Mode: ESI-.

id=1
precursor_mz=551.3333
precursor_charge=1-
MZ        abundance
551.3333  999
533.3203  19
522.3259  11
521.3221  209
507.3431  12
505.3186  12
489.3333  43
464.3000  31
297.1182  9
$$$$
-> Ion C29H47N2O8-, likely [M-H]- of C29H48N2O8; structure open. Class: Steroids and steroid derivatives. Eluted at 4.3 min. CE 30.
Fragment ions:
- m/z 551.3333 C29H47N2O8- (precursor)
- m/z 521.3221 C28H45N2O7- loss of CH2O
- m/z 507.3431 C28H47N2O6- loss of CO2
- m/z 489.3333 C28H45N2O5- loss of CH2O3
- m/z 464.3000 C26H42NO6- loss of C3H5NO2

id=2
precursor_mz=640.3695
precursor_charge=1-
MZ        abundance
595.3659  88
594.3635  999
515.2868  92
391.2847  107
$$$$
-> Composition C33H54NO11-; not identified further. Class: Steroids and steroid derivatives. Eluted at 4.4 min. CE 30.
Fragment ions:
- m/z 594.3635 C32H52NO9- loss of CH2O2
- m/z 391.2847 C24H39O4-

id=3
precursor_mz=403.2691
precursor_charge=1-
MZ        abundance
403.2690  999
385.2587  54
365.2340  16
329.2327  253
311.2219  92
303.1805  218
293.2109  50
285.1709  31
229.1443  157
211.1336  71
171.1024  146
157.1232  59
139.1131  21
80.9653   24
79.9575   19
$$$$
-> Composition C21H39O7-; not identified further. Class: Fatty Acyls. Eluted at 4.4 min. CE 30.
Fragment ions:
- m/z 403.2690 C21H39O7- (precursor)
- m/z 385.2587 C21H37O6- loss of H2O
- m/z 329.2327 C18H33O5- loss of C3H6O2
- m/z 311.2219 C18H31O4- loss of C3H8O3
- m/z 303.1805 C15H27O6-
- m/z 293.2109 C18H29O3-
- m/z 285.1709 C15H25O5-
- m/z 229.1443 C12H21O4-
- m/z 211.1336 C12H19O3-
- m/z 171.1024 C9H15O3-
- m/z 157.1232 C9H17O2-
- m/z 139.1131 C9H15O-

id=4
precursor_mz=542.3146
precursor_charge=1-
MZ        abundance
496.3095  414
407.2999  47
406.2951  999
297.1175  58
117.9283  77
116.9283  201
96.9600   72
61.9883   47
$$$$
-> Composition C28H48NO7S-; not identified further. Class: Steroids and steroid derivatives. Eluted at 4.4 min. CE 30.
Fragment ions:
- m/z 496.3095 C27H46NO5S- loss of CH2O2
- m/z 406.2951 C24H40NO4-
- m/z 96.9600 HO4S-

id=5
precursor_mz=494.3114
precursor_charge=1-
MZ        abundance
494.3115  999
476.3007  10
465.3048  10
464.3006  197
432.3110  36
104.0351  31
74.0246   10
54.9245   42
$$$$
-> C27H45NO7, [M-H]-: Ser-CA or an isomer (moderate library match). CC(CCC(=O)NC(CO)C(=O)O)C1CCC2C3C(O)CC4CC(O)CCC4(C)C3CC(O)C12C. Belongs to Lipids and lipid-like molecules / Steroids and steroid derivatives. Eluted at 4.4 min. CE 30.
Fragment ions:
- m/z 494.3115 C27H44NO7- (precursor)
- m/z 476.3007 C27H42NO6- loss of H2O
- m/z 464.3006 C26H42NO6- loss of CH2O
- m/z 432.3110 C26H42NO4- loss of CH2O3
- m/z 104.0351 C3H6NO3-
- m/z 74.0246 C2H4NO2-

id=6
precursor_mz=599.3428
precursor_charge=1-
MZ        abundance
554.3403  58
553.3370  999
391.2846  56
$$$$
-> Composition C31H51O11-; not identified further. Eluted at 4.4 min. CE 30.
Fragment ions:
- m/z 553.3370 C30H49O9- loss of CH2O2
- m/z 391.2846 C24H39O4-

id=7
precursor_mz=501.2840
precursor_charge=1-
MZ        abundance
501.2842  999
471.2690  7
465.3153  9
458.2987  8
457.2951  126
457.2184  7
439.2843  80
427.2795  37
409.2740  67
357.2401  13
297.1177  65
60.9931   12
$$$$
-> Ion C29H41O7-, likely [M-H]- of C29H42O7; structure open. Eluted at 4.4 min. CE 30.
Fragment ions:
- m/z 501.2842 C29H41O7- (precursor)
- m/z 457.2951 C28H41O5- loss of CO2
- m/z 439.2843 C28H39O4- loss of CH2O3
- m/z 409.2740 C27H37O3- loss of C2H4O4
- m/z 60.9931 CHO3-

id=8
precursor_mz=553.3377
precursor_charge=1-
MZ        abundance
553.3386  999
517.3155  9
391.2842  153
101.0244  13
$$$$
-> Ion C30H49O9-, likely [M-H]- of C30H50O9; structure open. Eluted at 4.4 min. CE 30.
Fragment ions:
- m/z 553.3386 C30H49O9- (precursor)
- m/z 517.3155 C30H45O7- loss of 2 H2O
- m/z 391.2842 C24H39O4-
- m/z 101.0244 C4H5O3-
Candidates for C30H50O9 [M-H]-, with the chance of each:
- CC(CCC(=O)O)C1CCC2C3CC(OC4OC(CO)C(O)C(O)C4O)C4CC(O)CCC4(C)C3CCC12C, p=0.19
- CC(CCC(=O)O)C1CCC2C3CCC4CC(OC5OC(CO)C(O)C(O)C5O)CCC4(C)C3CC(O)C12C, p=0.12
- chenodeoxycholic acid-3-O-glucoside, CC(CCC(=O)O)C1CCC2C3C(O)CC4CC(OC5OC(CO)C(O)C(O)C5O)CCC4(C)C3CCC12C, p=0.04
- none of these, p=0.65

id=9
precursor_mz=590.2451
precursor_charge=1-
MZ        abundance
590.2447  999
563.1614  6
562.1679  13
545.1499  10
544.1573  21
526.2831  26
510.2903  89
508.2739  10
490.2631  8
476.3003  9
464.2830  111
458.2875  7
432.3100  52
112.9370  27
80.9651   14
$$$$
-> Ion C27H44NO9S2-, likely [M-H]- of C27H45NO9S2; structure open. Class: Steroids and steroid derivatives. Eluted at 4.4 min. CE 30.
Fragment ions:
- m/z 590.2447 C27H44NO9S2- (precursor)
- m/z 526.2831 C27H44NO7S- loss of O2S
- m/z 508.2739 C27H42NO6S- loss of H2O3S
- m/z 490.2631 C27H40NO5S- loss of H4O4S
- m/z 476.3003 C27H42NO6-
- m/z 464.2830 C26H42NO4S-
- m/z 432.3100 C26H42NO4-
- m/z 112.9370 HO3S2-
- m/z 80.9651 HO3S-
Candidates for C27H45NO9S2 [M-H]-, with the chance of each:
- CC(CCC(=O)O)C1CCC2C3C(O)CC4CC(NC(CSS(=O)(=O)O)C(=O)O)CCC4(C)C3CC(O)C12C (in silico), p=0.09
- CC(CCC(=O)NC(CSS(=O)(=O)O)C(=O)O)C1CCC2C3C(O)CC4CC(O)CCC4(C)C3CC(O)C12C (in silico), p=0.04
- none of these, p=0.87

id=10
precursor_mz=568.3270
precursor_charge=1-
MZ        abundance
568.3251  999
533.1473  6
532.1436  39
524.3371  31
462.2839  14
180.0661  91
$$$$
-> Ion C33H46NO7-, likely [M-H]- of C33H47NO7; structure open. Class: Steroids and steroid derivatives. Eluted at 4.5 min. CE 30.
Fragment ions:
- m/z 568.3251 C33H46NO7- (precursor)
- m/z 524.3371 C32H46NO5- loss of CO2
- m/z 462.2839 C26H40NO6-
- m/z 180.0661 C9H10NO3-
Candidates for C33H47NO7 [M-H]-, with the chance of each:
- CC(CCC(=O)NC(Cc1ccc(O)cc1)C(=O)O)C1CCC2C3C(O)CC4CC(O)CCC4(C)C3CC(=O)C12C (in silico), p=0.10
- CC(CCC(=O)NC(Cc1ccc(O)cc1)C(=O)O)C1CCC2C3C(=O)C(O)C4CC(O)CCC4(C)C3CCC12C (in silico), p=0.05
- none of these, p=0.85

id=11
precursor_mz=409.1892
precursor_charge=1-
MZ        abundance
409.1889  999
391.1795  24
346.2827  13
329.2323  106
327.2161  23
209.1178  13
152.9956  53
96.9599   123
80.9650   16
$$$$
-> Ion C18H33O8S-, likely [M-H]- of C18H34O8S; structure open. Class: Fatty Acyls. Eluted at 4.5 min. CE 30.
Fragment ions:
- m/z 409.1889 C18H33O8S- (precursor)
- m/z 391.1795 C18H31O7S- loss of H2O
- m/z 329.2323 C18H33O5- loss of SO3
- m/z 327.2161 C18H31O5- loss of H2O3S
- m/z 209.1178 C12H17O3-
- m/z 96.9599 HO4S-
- m/z 80.9650 HO3S-

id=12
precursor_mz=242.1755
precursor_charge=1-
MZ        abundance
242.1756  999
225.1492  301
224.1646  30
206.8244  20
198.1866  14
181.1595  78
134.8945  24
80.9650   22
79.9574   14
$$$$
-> Ion C13H24NO3-, likely [M-H]- of C13H25NO3; structure open. Class: Fatty Acyls. Eluted at 4.5 min. CE 30.
Fragment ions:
- m/z 242.1756 C13H24NO3- (precursor)
- m/z 225.1492 C13H21O3- loss of NH3
- m/z 224.1646 C13H22NO2- loss of H2O
- m/z 198.1866 C12H24NO- loss of CO2
- m/z 181.1595 C12H21O- loss of CH3NO2
Candidates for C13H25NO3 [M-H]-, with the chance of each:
- 13-amino-13-oxotridecanoic acid, NC(=O)CCCCCCCCCCCC(=O)O (in silico), p=0.17
- none of these, p=0.83

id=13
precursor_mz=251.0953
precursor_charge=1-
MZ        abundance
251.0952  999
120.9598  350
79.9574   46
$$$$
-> Ion C10H19O5S-, likely [M-H]- of C10H20O5S; structure open. Class: Organic sulfonic acids and derivatives. Eluted at 4.5 min. CE 30.
Fragment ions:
- m/z 251.0952 C10H19O5S- (precursor)
- m/z 120.9598 C2HO4S-
Candidates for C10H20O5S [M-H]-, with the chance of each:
- 2-octoxy-2-oxoethanesulfonic acid, CCCCCCCCOC(=O)CS(=O)(=O)O, p=0.47
- 2-(6-methylheptoxy)-2-oxoethanesulfonic acid, CC(C)CCCCCOC(=O)CS(=O)(=O)O, p=0.06
- CCCCC(CC)COC(=O)CS(=O)(=O)O (in silico), p=0.05
- none of these, p=0.42

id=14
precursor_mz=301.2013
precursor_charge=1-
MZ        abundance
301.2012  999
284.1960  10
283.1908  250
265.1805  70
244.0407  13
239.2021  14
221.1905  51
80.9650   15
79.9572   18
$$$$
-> Ion C16H29O5-, likely [M-H]- of C16H30O5; structure open. Class: Fatty Acyls. Eluted at 4.5 min. CE 30.
Fragment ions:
- m/z 301.2012 C16H29O5- (precursor)
- m/z 283.1908 C16H27O4- loss of H2O
- m/z 265.1805 C16H25O3- loss of 2 H2O
- m/z 239.2021 C15H27O2- loss of CH2O3
- m/z 221.1905 C15H25O- loss of CH4O4
Candidates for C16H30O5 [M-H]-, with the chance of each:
- 5-hydroxyhexadecanedioic acid, O=C(O)CCCCCCCCCCC(O)CCCC(=O)O, p=0.10
- 4-hydroxyhexadecanedioic acid, O=C(O)CCCCCCCCCCCC(O)CCC(=O)O, p=0.04
- xi-8-Hydroxyhexadecanedioic acid, O=C(O)CCCCCCCC(O)CCCCCCC(=O)O, p=0.04
- O=C(O)CCCCCCCCCC(O)CCCCC(=O)O (in silico), p=0.04
- xi-7-Hydroxyhexadecanedioic acid, O=C(O)CCCCCCCCC(O)CCCCCC(=O)O, p=0.03
- none of these, p=0.75

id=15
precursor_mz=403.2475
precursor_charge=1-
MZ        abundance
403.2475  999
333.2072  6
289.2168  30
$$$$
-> Composition C24H35O5-; not identified further. Eluted at 4.7 min. CE 30.
Fragment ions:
- m/z 403.2475 C24H35O5- (precursor)
- m/z 333.2072 C20H29O4- loss of C4H6O
- m/z 289.2168 C19H29O2-
Candidates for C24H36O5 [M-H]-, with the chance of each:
- 12alpha-hydroxy-3,7-diketocholanic acid, CC(CCC(=O)O)C1CCC2C3C(=O)CC4CC(=O)CCC4(C)C3CC(O)C12C, p=0.13
- none of these, p=0.87

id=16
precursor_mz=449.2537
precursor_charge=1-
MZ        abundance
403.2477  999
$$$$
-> Composition C25H37O7-; not identified further. Class: Steroids and steroid derivatives. Eluted at 4.7 min. CE 30.
Fragment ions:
- m/z 403.2477 C24H35O5- loss of CH2O2

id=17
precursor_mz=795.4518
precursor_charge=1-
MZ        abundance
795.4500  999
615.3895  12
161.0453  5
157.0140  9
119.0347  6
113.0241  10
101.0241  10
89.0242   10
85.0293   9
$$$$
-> Ion C42H67O14-, likely [M-H]- of C42H68O14; structure open. Class: Prenol lipids. Eluted at 4.7 min. CE 30.
Fragment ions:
- m/z 795.4500 C42H67O14- (precursor)
- m/z 615.3895 C36H55O8-
- m/z 161.0453 C6H9O5-
- m/z 157.0140 C6H5O5-
- m/z 119.0347 C4H7O4-
- m/z 113.0241 C5H5O3-
- m/z 101.0241 C4H5O3-
- m/z 89.0242 C3H5O3-
- m/z 85.0293 C4H5O2-
Candidates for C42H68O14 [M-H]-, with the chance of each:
- Soyasaponin III, CC1(C)CC(O)C2(C)CCC3(C)C(=CCC4C5(C)CCC(OC6OC(C(=O)O)C(O)C(O)C6OC6OC(CO)C(O)C(O)C6O)C(C)(CO)C5CCC43C)C2C1, p=0.30
- CC1(C)CCC2(CO)C(O)CC3(C)C(=CCC4C5(C)CCC(OC6OC(C(=O)O)C(O)C(O)C6OC6OC(CO)C(O)C(O)C6O)C(C)(C)C5CCC43C)C2C1, p=0.05
- CC1(C)CCC2(CO)C(O)CC3(C)C(=CCC4C5(C)CCC(OC6OC(C(=O)O)C(O)C(OC7OC(CO)C(O)C(O)C7O)C6O)C(C)(C)C5CCC43C)C2C1, p=0.04
- none of these, p=0.61

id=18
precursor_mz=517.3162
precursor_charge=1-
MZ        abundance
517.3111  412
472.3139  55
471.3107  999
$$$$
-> Best ion formula, uncertain: C30H45O7-. Eluted at 4.7 min. CE 30.
Fragment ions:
- m/z 517.3111 C30H45O7- (precursor)
- m/z 471.3107 C29H43O5- loss of CH2O2

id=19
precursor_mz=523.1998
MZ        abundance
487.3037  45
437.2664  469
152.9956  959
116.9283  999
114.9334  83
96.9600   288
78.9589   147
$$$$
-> No annotation. Eluted at 4.7 min. CE 30.

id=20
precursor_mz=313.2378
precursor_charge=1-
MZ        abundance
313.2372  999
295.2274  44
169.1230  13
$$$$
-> Composition C18H33O4-; not identified further. Possibly formed in the source. Eluted at 4.8 min. CE 30.
Fragment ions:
- m/z 313.2372 C18H33O4- (precursor)
- m/z 295.2274 C18H31O3- loss of H2O
- m/z 169.1230 C10H17O2-

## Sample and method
Source: Mus musculus
Instrument: Thermo Orbitrap Exploris 120
Study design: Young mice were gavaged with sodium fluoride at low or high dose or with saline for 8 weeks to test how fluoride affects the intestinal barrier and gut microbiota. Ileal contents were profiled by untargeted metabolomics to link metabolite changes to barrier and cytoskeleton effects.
Sample metadata: extract: 80% methanol-water; material: ileal contents; treatment: sodium fluoride (gavage); time: 8 weeks; dose: 12 mg/kg; strain: C57BL/6J
Study: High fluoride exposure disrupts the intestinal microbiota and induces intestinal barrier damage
